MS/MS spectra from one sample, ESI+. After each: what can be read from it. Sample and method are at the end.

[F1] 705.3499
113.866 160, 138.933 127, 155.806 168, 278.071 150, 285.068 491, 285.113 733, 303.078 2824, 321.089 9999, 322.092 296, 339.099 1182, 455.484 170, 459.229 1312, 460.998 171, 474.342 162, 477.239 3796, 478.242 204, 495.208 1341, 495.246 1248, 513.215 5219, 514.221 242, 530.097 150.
Unknown. tR 321 s.

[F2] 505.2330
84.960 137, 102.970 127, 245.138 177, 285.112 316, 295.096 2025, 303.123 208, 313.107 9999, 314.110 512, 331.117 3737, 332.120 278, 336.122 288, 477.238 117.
Not annotated. tR 347 s.

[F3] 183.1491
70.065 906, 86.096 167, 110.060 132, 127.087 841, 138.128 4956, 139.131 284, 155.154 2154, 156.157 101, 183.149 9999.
Best ion formula, uncertain: C10H19N2O+. Class: Carboxylic acids and derivatives. tR 350 s.
Annotated peaks: 70.065 C4H8N+ | 127.087 C6H11N2O+ loss of C4H8 | 138.128 C9H16N+ loss of CH3NO | 155.154 C9H19N2+ loss of CO | 183.149 C10H19N2O+ precursor

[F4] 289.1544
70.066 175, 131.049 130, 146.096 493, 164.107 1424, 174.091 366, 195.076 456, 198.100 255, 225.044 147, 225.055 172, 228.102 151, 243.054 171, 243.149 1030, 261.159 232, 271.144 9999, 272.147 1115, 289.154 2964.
C16H21N2O3+; most likely C16H20N2O3 as [M+H]+. No structure assigned. Class: Carboxylic acids and derivatives. tR 383 s.
Annotated peaks: 146.096 C10H12N+ | 164.107 C10H14NO+ | 195.076 C9H11N2O3+ loss of C7H10 | 243.149 C15H19N2O+ loss of CH2O2 | 271.144 C16H19N2O2+ loss of H2O | 289.154 C16H21N2O3+ precursor
Possible structures for C16H20N2O3 [M+H]+ (probability): O=C1C(Cc2ccccc2)N(CCO)C(=O)C2CCCN12 (in silico) (17%) | other (83%)

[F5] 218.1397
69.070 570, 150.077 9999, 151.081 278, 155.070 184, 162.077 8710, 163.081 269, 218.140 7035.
C11H16N5+; most likely C11H15N5 as [M+H]+. No structure assigned. tR 339 s.
Annotated peaks: 69.070 C5H9+ | 150.077 C6H8N5+ loss of C5H8 | 162.077 C7H8N5+ loss of C4H8 | 218.140 C11H16N5+ precursor
Possible structures for C11H15N5 [M+H]+ (probability): 9-methyl-N-(3-methylbut-2-enyl)purin-6-amine, CC(C)=CCNc1ncnc2c1ncn2C (38%) | CC(C)=CCNc1ncnc2c1cnn2C (17%) | N-methyl-N-(3-methylbut-2-enyl)-7H-purin-6-amine, CC(C)=CCN(C)c1ncnc2nc[nH]c12 (4%) | 7-methyl-N-(3-methylbut-2-enyl)purin-6-amine, CC(C)=CCNc1ncnc2ncn(C)c12 (3%) | other (38%)

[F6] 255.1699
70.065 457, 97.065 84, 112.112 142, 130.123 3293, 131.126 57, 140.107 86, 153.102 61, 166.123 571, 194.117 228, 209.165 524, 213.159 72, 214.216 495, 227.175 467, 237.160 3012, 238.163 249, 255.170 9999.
C13H23N2O3+; most likely C13H22N2O3 as [M+H]+. No structure assigned. Class: Carboxylic acids and derivatives. tR 336 s.
Annotated peaks: 70.065 C4H8N+ | 112.112 C7H14N+ | 130.123 C7H16NO+ | 166.123 C10H16NO+ loss of C3H7NO2 | 194.117 C11H16NO2+ loss of C2H7NO | 209.165 C12H21N2O+ loss of CH2O2 | 227.175 C12H23N2O2+ loss of CO | 237.160 C13H21N2O2+ loss of H2O | 255.170 C13H23N2O3+ precursor

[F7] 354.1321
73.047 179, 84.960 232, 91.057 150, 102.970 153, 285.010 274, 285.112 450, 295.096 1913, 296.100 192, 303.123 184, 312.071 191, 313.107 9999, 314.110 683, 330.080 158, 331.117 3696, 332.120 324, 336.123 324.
Unknown. tR 323 s.

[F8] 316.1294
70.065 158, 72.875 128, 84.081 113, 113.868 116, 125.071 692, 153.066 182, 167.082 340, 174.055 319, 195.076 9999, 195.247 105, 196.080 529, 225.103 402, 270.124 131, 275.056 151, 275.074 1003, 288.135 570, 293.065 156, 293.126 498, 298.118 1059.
C16H18N3O4+; most likely C16H17N3O4 as [M+H]+. No structure assigned. tR 349 s.
Annotated peaks: 125.071 C6H9N2O+ | 195.076 C9H11N2O3+ | 225.103 C14H13N2O+ loss of C2H5NO3 | 288.135 C15H18N3O3+ loss of CO | 298.118 C16H16N3O3+ loss of H2O

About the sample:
Source: Micromonospora chokoriensis
Instrument: Q Exactive
Extract: Bligh and Dyer extraction, lower layer, methanol reconstituted
Method: Q Exactive
Medium: A1 agar
Title: Micromonospora DesFerrioxamines
MassIVE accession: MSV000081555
